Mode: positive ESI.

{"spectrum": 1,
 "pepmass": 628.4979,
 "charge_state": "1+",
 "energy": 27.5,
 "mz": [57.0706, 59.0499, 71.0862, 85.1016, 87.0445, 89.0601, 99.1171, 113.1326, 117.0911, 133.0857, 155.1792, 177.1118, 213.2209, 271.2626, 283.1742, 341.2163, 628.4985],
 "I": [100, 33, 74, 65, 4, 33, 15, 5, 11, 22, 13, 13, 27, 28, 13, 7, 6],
 "annotation": ["C4H9+", "C3H7O+", "C5H11+", "C6H13+", "C4H7O2+", "C4H9O2+", "C7H15+", "C8H17+", "C6H13O2+", "C6H13O3+", "C11H23+", "C8H17O4+", "C14H29O+", "C17H35O2+", "", "C15H33O8+", "precursor"]}
Ion C32H70NO10+, likely [M+NH4]+ of C32H66O10; structure open. Likely class: Organooxygen compounds.
Chance of each structure for C32H66O10 [M+NH4]+: CCCCCCCCCCOCC(C)OCC(C)OCC(C)OCC(C)OCCOCCOCCOCCOCCO (in silico), p=17%; other, p=83%

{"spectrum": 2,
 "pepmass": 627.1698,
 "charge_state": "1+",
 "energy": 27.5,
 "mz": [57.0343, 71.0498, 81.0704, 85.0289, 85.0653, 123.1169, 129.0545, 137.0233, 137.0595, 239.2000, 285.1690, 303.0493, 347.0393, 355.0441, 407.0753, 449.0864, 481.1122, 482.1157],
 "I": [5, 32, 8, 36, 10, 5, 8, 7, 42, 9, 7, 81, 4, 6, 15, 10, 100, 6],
 "annotation": ["C3H5O+", "C4H7O+", "C6H9+", "C4H5O2+", "C5H9O+", "C9H15+", "C6H9O3+", "C7H5O3+", "C8H9O2+", "", "", "C15H11O7+", "C16H11O9+", "C18H11O8+", "C22H15O8+", "C24H17O9+", "C25H21O10+", ""]}
Ion C31H31O14+, likely [M+H]+ of C31H30O14; structure open.

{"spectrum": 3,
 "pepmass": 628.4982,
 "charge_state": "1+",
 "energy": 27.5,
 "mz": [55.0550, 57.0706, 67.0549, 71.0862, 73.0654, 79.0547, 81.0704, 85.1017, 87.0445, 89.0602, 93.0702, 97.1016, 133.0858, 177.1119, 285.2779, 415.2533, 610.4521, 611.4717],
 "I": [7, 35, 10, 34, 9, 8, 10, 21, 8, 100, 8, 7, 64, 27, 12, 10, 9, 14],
 "annotation": ["C4H7+", "C4H9+", "C5H7+", "C5H11+", "C4H9O+", "C6H7+", "C6H9+", "C6H13+", "C4H7O2+", "C4H9O2+", "C7H9+", "C7H13+", "C6H13O3+", "C8H17O4+", "", "C18H39O10+", "", "C32H67O10+ loss of NH3"]}
Ion C32H70NO10+, likely [M+NH4]+ of C32H66O10; structure open. Likely class: Organooxygen compounds.
Chance of each structure for C32H66O10 [M+NH4]+: CCCCCCCCCCCCCCOCCOCCOCCOCCOCCOCCOCCOCCOCCO, p=50%; other, p=50%

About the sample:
Study organism: Pithecellobium dulce
Acquired on: Q Exactive
Data set: Reference metabolome of Pithecellobium dulce, several tissues, redundant spectra removed
